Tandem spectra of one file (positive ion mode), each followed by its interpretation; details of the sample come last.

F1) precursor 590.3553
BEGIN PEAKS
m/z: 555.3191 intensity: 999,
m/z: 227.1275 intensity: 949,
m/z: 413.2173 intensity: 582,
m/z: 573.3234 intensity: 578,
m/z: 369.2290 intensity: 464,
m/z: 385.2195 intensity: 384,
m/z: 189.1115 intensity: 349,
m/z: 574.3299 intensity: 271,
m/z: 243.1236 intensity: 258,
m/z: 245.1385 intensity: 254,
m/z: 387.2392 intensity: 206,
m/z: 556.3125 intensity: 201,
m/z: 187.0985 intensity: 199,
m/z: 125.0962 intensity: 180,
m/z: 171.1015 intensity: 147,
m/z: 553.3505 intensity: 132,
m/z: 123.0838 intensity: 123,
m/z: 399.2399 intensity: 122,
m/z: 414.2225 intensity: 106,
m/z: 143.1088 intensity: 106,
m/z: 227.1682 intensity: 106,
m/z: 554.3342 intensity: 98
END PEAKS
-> Composition C29H52NO11+; not identified further. Confidence 0.94. RT = 5.2 min.
Peak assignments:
574.3299 C29H50O11+•
573.3234 C29H49O11+ (loss of NH3)
556.3125 C28H46NO10+ (loss of CH6O)
555.3191 C29H47O10+ (loss of H2O + NH3)
554.3342 C29H48NO9+ (loss of 2 H2O)
413.2173 C21H33O8+ (loss of C8H19NO3)
399.2399 C21H35O7+ (loss of C8H17NO4)
387.2392 C20H35O7+
385.2195 C20H33O7+
369.2290 C20H33O6+
245.1385 C12H21O5+
243.1236 C12H19O5+
227.1682 C16H21N+•
227.1275 C12H19O4+
189.1115 C9H17O4+
187.0985 C12H13NO+•
171.1015 C9H15O3+
125.0962 C8H13O+

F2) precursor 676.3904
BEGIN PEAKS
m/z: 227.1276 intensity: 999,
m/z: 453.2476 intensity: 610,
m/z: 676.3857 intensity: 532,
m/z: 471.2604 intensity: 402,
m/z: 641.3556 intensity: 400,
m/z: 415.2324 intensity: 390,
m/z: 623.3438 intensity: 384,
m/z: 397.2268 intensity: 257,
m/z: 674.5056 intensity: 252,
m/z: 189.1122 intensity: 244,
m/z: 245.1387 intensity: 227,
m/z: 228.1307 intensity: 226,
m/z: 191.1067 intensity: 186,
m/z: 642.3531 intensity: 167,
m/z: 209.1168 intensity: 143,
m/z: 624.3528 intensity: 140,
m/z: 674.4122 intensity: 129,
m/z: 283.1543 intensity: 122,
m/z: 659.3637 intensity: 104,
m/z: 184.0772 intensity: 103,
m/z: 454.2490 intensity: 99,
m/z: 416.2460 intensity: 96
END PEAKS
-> Ion C33H58NO13+, likely [M+NH4]+ of C33H54O13; structure open. Confidence 0.92. RT = 5.5 min.
Peak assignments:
676.3857 precursor
659.3637 C33H55O13+ (loss of NH3)
641.3556 C33H53O12+ (loss of H2O + NH3)
624.3528 C33H52O11+•
623.3438 C33H51O11+ (loss of 2 H2O + NH3)
471.2604 C24H39O9+
453.2476 C24H37O8+
416.2460 C17H38NO10+
415.2324 C21H35O8+
283.1543 C15H23O5+
245.1387 C12H21O5+
227.1276 C12H19O4+
209.1168 C12H17O3+
191.1067 C12H15O2+
189.1122 C9H17O4+

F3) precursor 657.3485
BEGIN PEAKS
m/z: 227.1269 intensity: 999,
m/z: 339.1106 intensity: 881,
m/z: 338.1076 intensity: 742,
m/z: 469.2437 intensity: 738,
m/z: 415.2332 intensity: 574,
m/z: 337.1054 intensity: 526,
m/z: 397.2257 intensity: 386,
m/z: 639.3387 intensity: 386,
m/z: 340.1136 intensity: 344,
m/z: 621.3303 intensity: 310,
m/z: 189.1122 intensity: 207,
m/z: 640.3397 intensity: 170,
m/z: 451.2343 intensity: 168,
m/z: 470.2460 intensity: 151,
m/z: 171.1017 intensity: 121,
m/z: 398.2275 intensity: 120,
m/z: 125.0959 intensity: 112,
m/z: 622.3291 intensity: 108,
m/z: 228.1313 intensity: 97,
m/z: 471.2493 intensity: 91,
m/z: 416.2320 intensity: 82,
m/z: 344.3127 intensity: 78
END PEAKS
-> Formula only (level 4): C40H46F2N2O4, [M+H]+. RT = 5.6 min.
Peak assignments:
639.3387 C40H45F2N2O3+ (loss of H2O)
622.3291 C40H45FNO4+ (loss of H2FN)
621.3303 C40H43F2N2O2+ (loss of 2 H2O)
469.2437 C31H31F2N2+ (loss of C9H16O4)
451.2343 C30H31N2O2+
339.1106 C22H15N2O2+
337.1054 C21H15F2O2+
227.1269 C12H19O4+
189.1122 C9H17O4+
171.1017 C9H15O3+
125.0959 C8H13O+

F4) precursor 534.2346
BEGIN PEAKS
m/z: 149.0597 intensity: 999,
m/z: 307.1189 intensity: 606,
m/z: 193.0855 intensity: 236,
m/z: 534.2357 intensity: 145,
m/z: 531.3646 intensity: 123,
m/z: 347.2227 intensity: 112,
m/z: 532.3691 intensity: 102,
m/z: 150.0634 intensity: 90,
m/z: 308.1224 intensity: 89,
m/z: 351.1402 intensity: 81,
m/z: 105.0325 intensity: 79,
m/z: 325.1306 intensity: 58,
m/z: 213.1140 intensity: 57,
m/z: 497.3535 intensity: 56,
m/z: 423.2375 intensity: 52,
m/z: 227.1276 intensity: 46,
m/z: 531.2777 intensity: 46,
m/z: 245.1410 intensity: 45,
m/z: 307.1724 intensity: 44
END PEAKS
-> Ion C27H36NO10+, likely [M+NH4]+ of C27H32O10; structure open. Confidence 0.92. RT = 6.0 min.
Ranked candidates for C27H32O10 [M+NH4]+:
O=C(CCCC(=O)OCCOCCOC(=O)c1ccccc1)OCCOCCOC(=O)c1ccccc1 (in silico): 20%
not listed: 80%
Peak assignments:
534.2357 precursor
347.2227 C21H31O4+ (loss of C6H5NO6)
307.1724 C14H27O7+
307.1189 C16H19O6+
227.1276 C12H19O4+
193.0855 C11H13O3+
149.0597 C9H9O2+
105.0325 C7H5O+

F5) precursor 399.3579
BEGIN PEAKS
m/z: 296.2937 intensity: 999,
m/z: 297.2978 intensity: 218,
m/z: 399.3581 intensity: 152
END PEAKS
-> Ion C23H47N2O3+, likely [M+H]+ of C23H46N2O3; structure open. Class: Carboxylic acids and derivatives. Confidence 0.93. RT = 6.0 min.
Ranked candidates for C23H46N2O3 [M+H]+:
pendecamaine, CCCCCCCCCCCCCCCC(=O)NCCC[N+](C)(C)CC(=O)[O-]: 62%
not listed: 38%
Peak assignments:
399.3581 precursor
296.2937 C19H38NO+ (loss of C4H9NO2)

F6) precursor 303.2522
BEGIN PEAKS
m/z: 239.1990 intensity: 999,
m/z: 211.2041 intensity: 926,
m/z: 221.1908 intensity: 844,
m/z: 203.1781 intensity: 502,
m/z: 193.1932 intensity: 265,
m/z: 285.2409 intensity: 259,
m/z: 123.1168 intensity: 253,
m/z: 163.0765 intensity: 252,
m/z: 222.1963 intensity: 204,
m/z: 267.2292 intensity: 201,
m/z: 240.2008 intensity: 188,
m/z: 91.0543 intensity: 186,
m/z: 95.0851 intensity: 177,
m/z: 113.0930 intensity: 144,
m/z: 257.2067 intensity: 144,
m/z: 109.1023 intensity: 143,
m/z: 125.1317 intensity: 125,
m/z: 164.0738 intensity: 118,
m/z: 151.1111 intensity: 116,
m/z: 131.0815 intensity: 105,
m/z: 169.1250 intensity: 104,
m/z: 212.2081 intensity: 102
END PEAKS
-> Ion C17H35O4+, likely [M+H]+ of C17H34O4; structure open. Confidence 0.99. RT = 6.1 min.
Peak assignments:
285.2409 C17H33O3+ (loss of H2O)
239.1990 C15H27O2+ (loss of C2H8O2)
221.1908 C15H25O+ (loss of C2H10O3)
211.2041 C14H27O+ (loss of C3H8O3)
203.1781 C15H23+ (loss of C2H12O4)
151.1111 C10H15O+ (loss of C7H20O3)
125.1317 C9H17+ (loss of C8H18O4)
123.1168 C9H15+ (loss of C8H20O4)
109.1023 C8H13+ (loss of C9H22O4)
95.0851 C7H11+
91.0543 C7H7+

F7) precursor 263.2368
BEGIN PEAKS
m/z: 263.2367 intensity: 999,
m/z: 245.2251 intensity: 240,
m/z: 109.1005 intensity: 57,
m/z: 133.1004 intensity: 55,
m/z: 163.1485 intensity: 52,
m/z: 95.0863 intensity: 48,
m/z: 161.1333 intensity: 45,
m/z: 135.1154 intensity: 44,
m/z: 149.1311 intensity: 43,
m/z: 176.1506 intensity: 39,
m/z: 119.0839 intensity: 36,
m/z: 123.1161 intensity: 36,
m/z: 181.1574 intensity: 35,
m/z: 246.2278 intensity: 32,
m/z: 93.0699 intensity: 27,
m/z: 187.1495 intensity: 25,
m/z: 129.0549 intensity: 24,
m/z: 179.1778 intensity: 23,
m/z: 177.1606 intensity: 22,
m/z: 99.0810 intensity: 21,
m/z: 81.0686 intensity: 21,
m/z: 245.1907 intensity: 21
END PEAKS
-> Composition C18H31O+; not identified further. Confidence 1.00. RT = 6.3 min.
Peak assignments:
263.2367 precursor
245.2251 C18H29+ (loss of H2O)
181.1574 C12H21O+ (loss of C6H10)
163.1485 C12H19+ (loss of C6H12O)
161.1333 C12H17+ (loss of C6H14O)
149.1311 C11H17+ (loss of C7H14O)
133.1004 C10H13+ (loss of C8H18O)
123.1161 C9H15+ (loss of C9H16O)
109.1005 C8H13+ (loss of C10H18O)
99.0810 C6H11O+ (loss of C12H20)
95.0863 C7H11+ (loss of C11H20O)
93.0699 C7H9+ (loss of C11H22O)
81.0686 C6H9+ (loss of C12H22O)

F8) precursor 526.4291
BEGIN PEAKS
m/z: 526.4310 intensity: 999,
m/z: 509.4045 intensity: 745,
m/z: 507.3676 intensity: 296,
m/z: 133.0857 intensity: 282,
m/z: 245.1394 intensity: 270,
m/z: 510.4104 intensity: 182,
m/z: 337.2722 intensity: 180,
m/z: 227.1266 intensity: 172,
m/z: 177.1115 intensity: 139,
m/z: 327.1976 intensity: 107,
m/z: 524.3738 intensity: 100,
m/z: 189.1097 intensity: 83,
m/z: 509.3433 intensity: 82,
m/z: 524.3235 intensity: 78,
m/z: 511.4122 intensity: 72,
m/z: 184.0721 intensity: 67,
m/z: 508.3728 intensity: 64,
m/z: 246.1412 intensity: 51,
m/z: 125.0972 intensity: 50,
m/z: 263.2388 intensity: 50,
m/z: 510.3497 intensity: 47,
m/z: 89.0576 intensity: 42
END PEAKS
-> Ion C27H60NO8+, likely [M+NH4]+ of C27H56O8; structure open. Confidence 0.90. RT = 6.8 min.
Ranked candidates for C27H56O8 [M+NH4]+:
CCCCCCCCCCCCCOCCOCCOCCOCCOCCOCCOCCO: 10%
CC(C)CCCCCCCCCCOCCOCCOCCOCCOCCOCCOCCO: 6%
not listed: 84%
Peak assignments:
526.4310 precursor
509.4045 C27H57O8+ (loss of NH3)
245.1394 C12H21O5+
227.1266 C12H19O4+
125.0972 C8H13O+

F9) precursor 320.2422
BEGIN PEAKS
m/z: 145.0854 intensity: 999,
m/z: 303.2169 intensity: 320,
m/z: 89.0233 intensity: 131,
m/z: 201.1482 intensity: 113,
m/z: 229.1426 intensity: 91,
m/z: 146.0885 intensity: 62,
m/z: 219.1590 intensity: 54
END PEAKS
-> Ion C16H34NO5+, likely [M+NH4]+ of C16H30O5; structure open. Confidence 0.98. RT = 6.9 min.
Peak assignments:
303.2169 C16H31O5+ (loss of NH3)
219.1590 C11H23O4+ (loss of C5H11NO)
201.1482 C11H21O3+ (loss of C5H13NO2)
145.0854 C7H13O3+ (loss of C9H21NO2)
89.0233 C3H5O3+

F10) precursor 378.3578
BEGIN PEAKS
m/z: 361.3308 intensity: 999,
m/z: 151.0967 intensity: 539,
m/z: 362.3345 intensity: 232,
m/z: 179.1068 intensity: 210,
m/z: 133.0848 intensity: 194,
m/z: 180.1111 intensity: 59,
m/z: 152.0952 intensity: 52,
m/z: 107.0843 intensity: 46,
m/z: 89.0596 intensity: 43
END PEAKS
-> Ion C21H48NO4+, likely [M+NH4]+ of C21H44O4; structure open. Confidence 0.95. RT = 8.0 min.
Ranked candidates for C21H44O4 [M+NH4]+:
2-[2-(2-pentadecoxyethoxy)ethoxy]ethanol, CCCCCCCCCCCCCCCOCCOCCOCCO: 30%
CC(C)CCCCCCCCCCCCOCCOCCOCCO (in silico): 3%
not listed: 67%
Peak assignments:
361.3308 C21H45O4+ (loss of NH3)
151.0967 C6H15O4+
107.0843 C8H11+

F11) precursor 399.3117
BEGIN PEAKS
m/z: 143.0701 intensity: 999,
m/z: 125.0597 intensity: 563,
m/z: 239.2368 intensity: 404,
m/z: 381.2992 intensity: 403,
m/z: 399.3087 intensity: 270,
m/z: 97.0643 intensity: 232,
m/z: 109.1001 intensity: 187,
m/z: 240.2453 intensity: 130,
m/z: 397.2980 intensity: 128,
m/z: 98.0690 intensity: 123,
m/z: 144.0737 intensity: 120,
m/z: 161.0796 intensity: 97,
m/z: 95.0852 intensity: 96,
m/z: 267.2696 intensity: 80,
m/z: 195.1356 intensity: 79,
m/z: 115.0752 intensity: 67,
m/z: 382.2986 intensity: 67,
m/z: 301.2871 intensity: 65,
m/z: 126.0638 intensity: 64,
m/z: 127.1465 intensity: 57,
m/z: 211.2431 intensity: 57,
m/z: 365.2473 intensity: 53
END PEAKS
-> Composition C23H43O5+; not identified further. Confidence 0.99. RT = 8.0 min.
Peak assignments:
399.3087 precursor
381.2992 C23H41O4+ (loss of H2O)
301.2871 C22H37+ (loss of CH6O5)
267.2696 C18H35O+ (loss of C5H8O4)
239.2368 C16H31O+ (loss of C7H12O4)
211.2431 C15H31+ (loss of C8H12O5)
161.0796 C7H13O4+
143.0701 C7H11O3+
125.0597 C7H9O2+
115.0752 C6H11O2+
109.1001 C8H13+
97.0643 C6H9O+
95.0852 C7H11+

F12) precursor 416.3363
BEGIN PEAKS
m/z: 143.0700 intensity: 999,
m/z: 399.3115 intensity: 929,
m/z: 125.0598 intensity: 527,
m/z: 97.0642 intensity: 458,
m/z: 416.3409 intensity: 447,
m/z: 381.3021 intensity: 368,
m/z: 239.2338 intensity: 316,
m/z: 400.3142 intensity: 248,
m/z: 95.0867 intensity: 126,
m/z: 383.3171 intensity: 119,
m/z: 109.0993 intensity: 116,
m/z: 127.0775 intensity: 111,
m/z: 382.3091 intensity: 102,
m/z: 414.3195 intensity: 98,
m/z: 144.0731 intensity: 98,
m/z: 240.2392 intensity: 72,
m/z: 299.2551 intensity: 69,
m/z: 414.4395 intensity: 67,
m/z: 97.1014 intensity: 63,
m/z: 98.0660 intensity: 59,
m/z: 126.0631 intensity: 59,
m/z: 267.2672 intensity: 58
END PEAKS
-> Ion C23H46NO5+, likely [M+NH4]+ of C23H42O5; structure open. Confidence 0.96. RT = 8.0 min.
Peak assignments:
416.3409 precursor
399.3115 C23H43O5+ (loss of NH3)
381.3021 C23H41O4+ (loss of H2O + NH3)
267.2672 C18H35O+ (loss of C5H11NO4)
143.0700 C7H11O3+
125.0598 C7H9O2+
97.1014 C7H13+
97.0642 C6H9O+
95.0867 C7H11+

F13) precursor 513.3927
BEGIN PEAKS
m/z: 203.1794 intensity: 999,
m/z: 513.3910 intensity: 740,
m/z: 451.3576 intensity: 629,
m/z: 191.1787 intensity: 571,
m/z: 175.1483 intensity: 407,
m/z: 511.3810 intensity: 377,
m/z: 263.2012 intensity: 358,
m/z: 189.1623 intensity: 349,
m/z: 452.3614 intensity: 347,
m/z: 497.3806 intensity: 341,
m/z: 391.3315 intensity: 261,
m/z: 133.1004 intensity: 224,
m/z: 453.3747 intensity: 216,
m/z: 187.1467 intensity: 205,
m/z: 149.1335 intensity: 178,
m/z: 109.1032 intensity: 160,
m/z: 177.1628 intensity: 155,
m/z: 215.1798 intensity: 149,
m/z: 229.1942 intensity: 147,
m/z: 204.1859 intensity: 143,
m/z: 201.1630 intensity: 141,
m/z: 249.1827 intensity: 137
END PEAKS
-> Composition C33H53O4+; not identified further. Class: Prenol lipids. Confidence 0.98. RT = 8.3 min.
Peak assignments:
513.3910 precursor
453.3747 C31H49O2+ (loss of C2H4O2)
452.3614 C31H48O2+•
451.3576 C31H47O2+ (loss of C2H6O2)
263.2012 C17H27O2+
229.1942 C17H25+
215.1798 C16H23+
204.1859 C15H24+•
203.1794 C15H23+
201.1630 C15H21+
191.1787 C14H23+
189.1623 C14H21+
187.1467 C14H19+
177.1628 C13H21+
175.1483 C13H19+
149.1335 C11H17+
133.1004 C10H13+

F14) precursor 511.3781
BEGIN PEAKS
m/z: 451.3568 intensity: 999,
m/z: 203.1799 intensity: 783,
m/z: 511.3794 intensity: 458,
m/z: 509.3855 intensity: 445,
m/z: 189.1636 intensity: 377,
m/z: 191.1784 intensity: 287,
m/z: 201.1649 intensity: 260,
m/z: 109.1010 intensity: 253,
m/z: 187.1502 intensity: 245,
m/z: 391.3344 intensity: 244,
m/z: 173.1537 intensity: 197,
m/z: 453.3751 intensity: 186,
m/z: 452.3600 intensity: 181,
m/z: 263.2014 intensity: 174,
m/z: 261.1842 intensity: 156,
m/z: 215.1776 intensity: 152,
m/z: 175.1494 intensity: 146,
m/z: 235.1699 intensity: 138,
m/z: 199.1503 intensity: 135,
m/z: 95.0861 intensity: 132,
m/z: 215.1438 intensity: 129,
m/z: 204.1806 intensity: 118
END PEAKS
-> Composition C33H51O4+; not identified further. Class: Prenol lipids. Confidence 1.00. RT = 8.3 min.
Peak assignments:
511.3794 precursor
453.3751 C31H49O2+ (loss of C2H2O2)
451.3568 C31H47O2+ (loss of C2H4O2)
391.3344 C29H43+ (loss of C4H8O4)
263.2014 C17H27O2+
261.1842 C17H25O2+
235.1699 C15H23O2+
215.1776 C16H23+
215.1438 C15H19O+
203.1799 C15H23+
201.1649 C15H21+
191.1784 C14H23+
189.1636 C14H21+
173.1537 C10H21O2+
109.1010 C8H13+
95.0861 C7H11+

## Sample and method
Source given for the study: Homo sapiens
MS platform: maXis
Preparation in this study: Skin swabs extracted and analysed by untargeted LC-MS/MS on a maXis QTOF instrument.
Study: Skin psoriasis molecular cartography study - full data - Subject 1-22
Tags: Skin, Psoriasis
